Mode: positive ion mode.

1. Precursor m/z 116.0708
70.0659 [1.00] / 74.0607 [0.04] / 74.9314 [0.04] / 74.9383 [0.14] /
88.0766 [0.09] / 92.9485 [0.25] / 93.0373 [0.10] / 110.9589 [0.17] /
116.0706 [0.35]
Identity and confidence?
C5H9NO2, seen as [M+H]+; assigned to Proline, O=C(O)C1CCCN1. Likely class: Carboxylic acids and derivatives. Confidence 0.97. It comes off at 476 s.
Ranked candidates for C5H9NO2 [M+H]+: 97% Proline, O=C(O)C1CCCN1; 3% not listed

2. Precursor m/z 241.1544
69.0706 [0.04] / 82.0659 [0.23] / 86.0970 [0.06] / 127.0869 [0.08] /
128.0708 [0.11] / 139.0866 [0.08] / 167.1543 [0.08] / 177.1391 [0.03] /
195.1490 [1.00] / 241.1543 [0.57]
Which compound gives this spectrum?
Likely formula C12H20N2O3 ([M+H]+, ion C12H21N2O3+). Confidence 0.95. It comes off at 478 s.
Ranked candidates for C12H20N2O3 [M+H]+: 13% CCC(C)C(NC(=O)C1=NCCCC1)C(=O)O (in silico); 5% CC(C)CC(NC(=O)C1=NCCCC1)C(=O)O (in silico); 3% CCC(C)C(NC(=O)C(C)=C1CNC1)C(=O)O; 79% not listed

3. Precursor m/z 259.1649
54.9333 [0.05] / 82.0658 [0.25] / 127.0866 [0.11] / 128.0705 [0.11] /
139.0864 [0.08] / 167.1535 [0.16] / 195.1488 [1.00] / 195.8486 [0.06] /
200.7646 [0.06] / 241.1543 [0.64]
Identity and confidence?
Likely formula C12H22N2O4 ([M+H]+, ion C12H23N2O4+). Likely class: Carboxylic acids and derivatives. Confidence 0.94. It comes off at 480 s.

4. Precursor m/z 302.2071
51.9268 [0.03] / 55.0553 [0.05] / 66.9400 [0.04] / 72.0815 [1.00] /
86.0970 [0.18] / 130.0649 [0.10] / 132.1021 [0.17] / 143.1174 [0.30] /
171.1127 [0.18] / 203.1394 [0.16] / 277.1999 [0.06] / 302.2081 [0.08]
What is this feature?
Likely formula C14H27N3O4 ([M+H]+, ion C14H28N3O4+). Confidence 0.95. It comes off at 481 s.
Ranked candidates for C14H27N3O4 [M+H]+: 17% Ala-Val-Ile, CCC(C)C(NC(=O)C(NC(=O)C(C)N)C(C)C)C(=O)O; 12% Ala-Val-Leu, CC(C)CC(NC(=O)C(NC(=O)C(C)N)C(C)C)C(=O)O; 71% not listed

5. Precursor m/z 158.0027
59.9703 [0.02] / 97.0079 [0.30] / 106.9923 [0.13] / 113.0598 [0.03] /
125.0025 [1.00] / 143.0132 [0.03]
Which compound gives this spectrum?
Not annotated. It comes off at 483 s.

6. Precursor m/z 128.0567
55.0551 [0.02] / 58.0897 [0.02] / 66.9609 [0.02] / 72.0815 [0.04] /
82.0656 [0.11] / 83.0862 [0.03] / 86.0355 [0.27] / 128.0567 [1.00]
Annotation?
Likely formula C3H5N5O ([M+H]+, ion C3H6N5O+). Confidence 0.93. It comes off at 492 s.
Ranked candidates for C3H5N5O [M+H]+: 51% Ammeline, Nc1nc(N)nc(O)n1; 49% not listed

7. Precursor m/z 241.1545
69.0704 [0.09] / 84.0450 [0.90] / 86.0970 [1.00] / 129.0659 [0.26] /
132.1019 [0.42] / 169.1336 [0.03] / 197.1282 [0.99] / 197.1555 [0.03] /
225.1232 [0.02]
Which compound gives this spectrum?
The ion is C12H21N2O3+. Likely class: Carboxylic acids and derivatives. Confidence 1.00. It comes off at 496 s.

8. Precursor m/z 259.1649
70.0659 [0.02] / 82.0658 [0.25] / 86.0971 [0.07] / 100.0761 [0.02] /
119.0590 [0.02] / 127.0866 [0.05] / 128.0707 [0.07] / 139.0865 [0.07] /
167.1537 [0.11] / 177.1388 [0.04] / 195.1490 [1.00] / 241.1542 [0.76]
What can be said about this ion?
Likely formula C12H22N2O4 ([M+H]+, ion C12H23N2O4+). Confidence 0.94. It comes off at 503 s.

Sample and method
Instrument: Q Exactive
Sample: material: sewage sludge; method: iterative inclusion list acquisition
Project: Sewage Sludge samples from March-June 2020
